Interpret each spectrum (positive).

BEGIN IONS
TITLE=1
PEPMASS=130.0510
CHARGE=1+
41.0382 44 C3H5+
43.0176 50 C2H3O+
44.0126 99 CH2NO+
45.0331 18 C2H5O+
56.0497 20 C3H6N+
57.0328 18 C3H5O+
57.0440 28
57.0702 10
69.0326 17 C4H5O+
70.0645 18
84.0442 298 C4H6NO+
84.0803 21
85.0281 365 C4H5O2+
87.0441 28 C4H7O2+
95.0125 43 C5H3O2+
102.0550 196 C4H8NO2+
112.0390 36 C5H6NO2+
130.0498 999 C5H8NO3+ precursor
END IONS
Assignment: Ion formula C5H8NO3+; adduct and structure open. RT 797 s.

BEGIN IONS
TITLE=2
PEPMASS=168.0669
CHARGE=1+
41.0377 148 C3H5+
45.0329 728 C2H5O+
51.0225 88 C4H3+
53.0376 261 C4H5+
58.0642 97
65.0383 151 C5H5+
66.0454 100
67.0539 85 C5H7+
77.0376 135 C6H5+
78.0336 999 C5H4N+
79.0542 97 C6H7+
80.0488 649 C5H6N+
92.0495 207 C6H6N+
93.0567 107 C6H7N+•
94.0645 341 C6H8N+
106.0656 116 C7H8N+
122.0604 99 C7H8NO+
124.0392 108 C6H6NO2+
END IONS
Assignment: Ion formula C8H10NO3+; adduct and structure open. RT 828 s.

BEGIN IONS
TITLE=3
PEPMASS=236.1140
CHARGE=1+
60.0440 232
84.0445 206
96.0448 72
97.0282 69
98.0596 145
108.0435 50
126.0548 929 C6H8NO2+
127.0388 96
138.0547 632 C7H8NO2+
144.0653 833 C6H10NO3+
168.0654 328 C8H10NO3+
170.0831 28
186.0760 999 C8H12NO4+
190.0874 41
204.0866 897 C8H14NO5+
218.0785 30
218.0997 50
219.0835 30
END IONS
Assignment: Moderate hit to Methyl 2-acetamido-2-deoxy-beta-D-glucopyranoside, COC1OC(CO)C(O)C(O)C1NC(C)=O; C9H17NO6 as [M+H]+. The formula is firmer than the structure. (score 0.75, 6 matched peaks). RT 528 s.

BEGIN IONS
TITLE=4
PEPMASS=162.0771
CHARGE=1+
41.0381 227 C3H5+
43.0175 30
44.0492 35
55.0173 21
56.0493 999 C3H6N+
84.0445 207 C4H6NO+
END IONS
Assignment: Ion formula C6H12NO4+; adduct and structure open. RT 733 s.

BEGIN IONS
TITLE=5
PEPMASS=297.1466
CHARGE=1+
60.0444 23 C2H6NO+
84.0803 164 C5H10N+
85.0643 35 C5H9O+
86.0961 41 C5H12N+
110.0956 33 C7H12N+
126.0547 150 C6H8NO2+
126.0907 50 C7H12NO+
130.0857 121 C6H12NO2+
154.0862 27 C8H12NO2+
192.1017 527 C11H14NO2+
194.1180 32 C11H16NO2+
209.1291 16
210.1125 145 C11H16NO3+
251.1378 34 C13H19N2O3+
253.1550 39 C13H21N2O3+
255.1340 149 C12H19N2O4+
279.1317 28
297.1447 999 C14H21N2O5+ precursor
END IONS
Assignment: Likely formula C14H20N2O5 ([M+H]+, ion C14H21N2O5+). RT 512 s.
Candidates for C14H20N2O5 [M+H]+, with the chance of each: 0.07 CC(=O)NC(CCCCn1cc(O)c(=O)cc1C)C(=O)O (in silico); 0.05 CC(=O)NC(CCCCn1ccc(=O)c(O)c1C)C(=O)O (in silico); 0.04 CC(=O)NC(CCCCNCC(=O)c1ccco1)C(=O)O (in silico); 0.84 not listed

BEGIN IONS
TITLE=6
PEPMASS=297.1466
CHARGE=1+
60.0442 66 C2H6NO+
72.0441 76 C3H6NO+
84.0806 275 C5H10N+
86.0955 29 C5H12N+
88.0402 40
110.0699 28
110.0958 37 C7H12N+
126.0547 231 C6H8NO2+
126.0916 139 C7H12NO+
130.0858 272 C6H12NO2+
140.0705 37 C7H10NO2+
163.0862 50 C9H11N2O+
209.1272 38 C11H17N2O2+
210.1129 33 C11H16NO3+
251.1425 51
255.1340 84 C12H19N2O4+
279.1343 62 C14H19N2O4+
297.1447 999 C14H21N2O5+ precursor
END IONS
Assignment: Likely formula C14H20N2O5 ([M+H]+, ion C14H21N2O5+). RT 579 s.
Candidates, with the chance of each: 0.07 CC(=O)NC(CCCCn1ccc(=O)c(O)c1C)C(=O)O as [M+H]+ (in silico); 0.06 CC(=O)NC(CCCC[n+]1cc(O)cc(CO)c1)C(=O)O as [M]+; 0.05 CC(=O)NC(CCCCn1cc(O)c(=O)cc1C)C(=O)O as [M+H]+ (in silico); 0.82 not listed

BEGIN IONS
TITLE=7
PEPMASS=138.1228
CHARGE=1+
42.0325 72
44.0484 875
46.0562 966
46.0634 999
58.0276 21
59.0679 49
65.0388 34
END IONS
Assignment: Not annotated. RT 702 s.

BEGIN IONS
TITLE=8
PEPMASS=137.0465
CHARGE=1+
40.0177 99 C2H2N+
53.0134 35 C2HN2+
55.0288 999 C2H3N2+
65.0133 317 C3HN2+
67.0289 158 C3H3N2+
77.0129 23 C4HN2+
82.0398 112 C3H4N3+
92.0242 170 C4H2N3+
93.0086 26 C4HN2O+
94.0397 49 C4H4N3+
110.0342 72 C4H4N3O+
119.0352 96 C5H3N4+
END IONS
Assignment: [M+H]+, C5H4N4O, [nH]1cnc2c(O)ncnc12, Hypoxanthine [level 2]. RT 659 s.

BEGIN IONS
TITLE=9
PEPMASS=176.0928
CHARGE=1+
41.0383 339 C3H5+
43.0176 319 C2H3O+
43.0538 999 C3H7+
44.0492 86 C2H6N+
53.0380 141 C4H5+
55.0173 60 C3H3O+
55.0540 161 C4H7+
56.0499 78 C3H6N+
57.0329 53 C3H5O+
58.0651 49 C3H8N+
59.0489 38
60.0444 61 C2H6NO+
68.0491 58 C4H6N+
69.0333 27
70.0649 423 C4H8N+
71.0492 653 C4H7O+
98.0607 29
END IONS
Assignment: Ion formula C7H14NO4+; adduct and structure open. RT 593 s.

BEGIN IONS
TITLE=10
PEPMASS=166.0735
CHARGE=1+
42.0336 999 C2H4N+
43.0287 119
53.0131 262 C2HN2+
54.0333 51 C3H4N+
55.0289 305 C2H3N2+
65.0128 28
67.0293 377 C3H3N2+
68.0243 129
69.0445 420 C3H5N2+
79.0291 270 C4H3N2+
80.0239 47 C3H2N3+
82.0374 30
94.0400 151 C4H4N3+
96.0548 89 C4H6N3+
107.0231 96 C5H3N2O+
108.0439 55
124.0504 96 C5H6N3O+
149.0452 129 C6H5N4O+
END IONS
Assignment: Likely formula C6H7N5O ([M+H]+, ion C6H8N5O+). RT 606 s.
Candidates for C6H7N5O [M+H]+, with the chance of each: 0.27 7-MeG, Cn1cnc2nc(N)nc(O)c21; 0.22 9-Methylguanine, Cn1cnc2c(O)nc(N)nc21; 0.51 not listed

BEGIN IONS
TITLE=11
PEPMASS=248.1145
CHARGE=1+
62.0597 11 C2H8NO+
74.0594 32 C3H8NO+
86.0595 11
87.0443 12 C4H7O2+
104.0706 104 C4H10NO2+
114.0563 13
116.0706 15 C5H10NO2+
128.0700 38 C6H10NO2+
144.0662 16 C6H10NO3+
152.0709 22 C8H10NO2+
170.0815 146 C8H12NO3+
188.0916 278 C8H14NO4+
200.0922 35 C9H14NO4+
206.1031 29
212.0927 83
230.1023 64 C10H16NO5+
230.1368 24
248.1131 999 C10H18NO6+ precursor
END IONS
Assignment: Ion formula C10H18NO6+; adduct and structure open. RT 686 s.

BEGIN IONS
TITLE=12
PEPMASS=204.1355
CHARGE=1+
41.0378 140 C3H5+
43.0174 131 C2H3O+
43.0278 67
43.0536 343 C3H7+
44.0492 67 C2H6N+
45.0334 56 C2H5O+
46.0647 999 C2H8N+
53.0377 21
55.0182 33
55.0538 28
57.0320 30
57.0447 62 C2H5N2+
70.0650 56 C4H8N+
71.0490 531 C4H7O+
71.0596 691 C3H7N2+
82.0656 21
87.0429 21
88.0874 42 C3H10N3+
END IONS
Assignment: Likely formula C8H17N3O3 ([M+H]+, ion C8H18N3O3+). RT 801 s.

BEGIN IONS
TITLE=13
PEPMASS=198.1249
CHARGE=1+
41.0381 555 C3H5+
42.0336 37
44.0490 29
45.0568 42
54.0335 39
58.0648 63 C3H8N+
60.0805 283 C3H10N+
67.0416 83
68.0494 999 C4H6N+
81.0444 22
82.0524 59
83.0599 37
93.0444 21
95.0601 907 C5H7N2+
111.0551 37
112.0506 21
END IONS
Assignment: Ion formula C9H16N3O2+; adduct and structure open. RT 806 s.

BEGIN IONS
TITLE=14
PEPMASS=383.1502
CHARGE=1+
81.0333 119 C5H5O+
104.0529 275 C4H10NS+
164.0698 53 C9H10NO2+
168.0654 200 C8H10NO3+
182.0640 198 C9H12NOS+
198.0753 89 C9H12NO4+
212.0742 230
216.0870 219 C9H14NO5+
221.0952 142 C8H17N2O3S+
230.0843 115 C10H16NO3S+
233.0964 54
248.0951 109 C10H18NO4S+
281.1112 46
299.1065 999 C13H19N2O4S+
311.1063 95 C14H19N2O4S+
329.1167 304 C14H21N2O5S+
347.1276 675 C14H23N2O6S+
365.1381 57 C14H25N2O7S+
END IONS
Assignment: Likely formula C14H26N2O8S ([M+H]+, ion C14H27N2O8S+). RT 594 s.
Candidates for C14H26N2O8S [M+H]+, with the chance of each: 0.09 CSCCC(NCC(=O)C(O)C(O)C(O)CO)C(=O)NC(C)C(=O)O (in silico); 0.03 CSCCC(NC(=O)C(C)NCC(=O)C(O)C(O)C(O)CO)C(=O)O (in silico); 0.88 not listed

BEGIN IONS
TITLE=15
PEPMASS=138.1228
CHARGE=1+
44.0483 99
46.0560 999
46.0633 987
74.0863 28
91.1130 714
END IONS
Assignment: No annotation. RT 705 s.

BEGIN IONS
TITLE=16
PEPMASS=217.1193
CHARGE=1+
70.0651 999 C4H8N+
72.0443 44 C3H6NO+
72.0798 38
83.0497 27
84.0442 110 C4H6NO+
84.0799 66 C5H10N+
85.0274 38
87.0666 26
100.0390 260 C4H6NO2+
100.0765 270 C5H10NO+
112.0753 707 C6H10NO+
113.0783 29
115.0862 99 C5H11N2O+
116.0700 118 C5H10NO2+
126.0912 87 C7H12NO+
130.0497 86 C5H8NO3+
154.0857 238 C8H12NO2+
158.0811 45 C7H12NO3+
END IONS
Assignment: Likely formula C9H16N2O4 ([M+H]+, ion C9H17N2O4+). Class: Carboxylic acids and derivatives. RT 576 s.
Candidates for C9H16N2O4 [M+H]+, with the chance of each: 0.30 2,5-Bis(acetylamino)pentanoic acid, CC(=O)NCCCC(NC(C)=O)C(=O)O; 0.70 not listed

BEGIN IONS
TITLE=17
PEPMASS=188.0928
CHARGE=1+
43.0180 331 C2H3O+
55.0177 999 C3H3O+
55.0539 110 C4H7+
56.0492 126 C3H6N+
68.0489 109 C4H6N+
70.0649 200 C4H8N+
82.0649 90 C5H8N+
83.0494 198 C5H7O+
84.0445 493 C4H6NO+
86.0597 246 C4H8NO+
96.0803 157 C6H10N+
111.0440 474 C6H7O2+
114.0547 498 C5H8NO2+
116.0699 118 C5H10NO2+
124.0768 114
128.0701 185 C6H10NO2+
142.0859 144 C7H12NO2+
170.0806 75 C8H12NO3+
END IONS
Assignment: Ion formula C8H14NO4+; adduct and structure open. RT 515 s.

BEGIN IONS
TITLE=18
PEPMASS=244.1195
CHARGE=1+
84.0806 144 C5H10N+
97.0278 606 C5H5O2+
99.0435 120 C5H7O2+
100.0754 902 C5H10NO+
109.0278 190 C6H5O2+
112.0756 860 C6H10NO+
123.0445 195 C7H7O2+
123.1160 241 C9H15+
136.0752 228 C8H10NO+
155.0697 167 C8H11O3+
164.0703 182 C9H10NO2+
178.0860 131 C10H12NO2+
182.0576 139 C9H10O4+•
183.0683 131
196.0963 219 C10H14NO3+
208.0962 999 C11H14NO3+
226.1064 776 C11H16NO4+
244.1189 448 C11H18NO5+ precursor
END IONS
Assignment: Ion formula C11H18NO5+; adduct and structure open. RT 448 s.
Candidates for C11H19NO6 [M+H-H2O]+, with the chance of each: 0.09 O=C1CCCCN1CC1(O)OC(CO)C(O)C1O (in silico); 0.04 O=C1CCCCN1CC1(O)OCC(O)C(O)C1O (in silico); 0.87 not listed

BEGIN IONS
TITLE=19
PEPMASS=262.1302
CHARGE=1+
100.0757 59 C5H10NO+
112.0752 29
196.0969 62 C10H14NO3+
208.0969 141 C11H14NO3+
226.1073 124 C11H16NO4+
244.1185 999 C11H18NO5+
END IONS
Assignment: Likely formula C11H19NO6 ([M+H]+, ion C11H20NO6+). RT 466 s.
Candidates for C11H19NO6 [M+H]+, with the chance of each: 0.12 O=C1CCCCN1CC1(O)OC(CO)C(O)C1O (in silico); 0.07 CC1CCC(=O)N1CC1(O)OCC(O)C(O)C1O; 0.05 O=C1CCCCN1CC1(O)OCC(O)C(O)C1O (in silico); 0.05 O=C1CCCCN1C1OC(CO)C(O)C(O)C1O; 0.71 not listed

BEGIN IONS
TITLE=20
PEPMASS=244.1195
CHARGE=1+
91.0550 5
97.0290 17 C5H5O2+
100.0754 70 C5H10NO+
112.0754 55 C6H10NO+
124.0753 7
140.0698 9 C7H10NO2+
152.1054 5
164.0689 6
180.1021 8
196.0957 67 C10H14NO3+
198.0687 5
208.0969 208 C11H14NO3+
226.1071 174 C11H16NO4+
227.1015 9
244.1181 999 C11H18NO5+ precursor
END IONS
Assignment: Ion formula C11H18NO5+; adduct and structure open. RT 480 s.
Candidates for C11H19NO6 [M+H-H2O]+, with the chance of each: 0.09 O=C1CCCCN1CC1(O)OC(CO)C(O)C1O (in silico); 0.04 O=C1CCCCN1CC1(O)OCC(O)C(O)C1O (in silico); 0.87 not listed

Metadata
Species: Mus musculus
Instrument: Agilent 6545 series quadrupole
Run details: mouse group: C; material: feces; time: day 14; strain: C57BL/6
Title: Microbe-metabolite associations linked to the rebounding murine gut microbiome post-colonization with vancomycin resistant Enterococcus faecium
Accession: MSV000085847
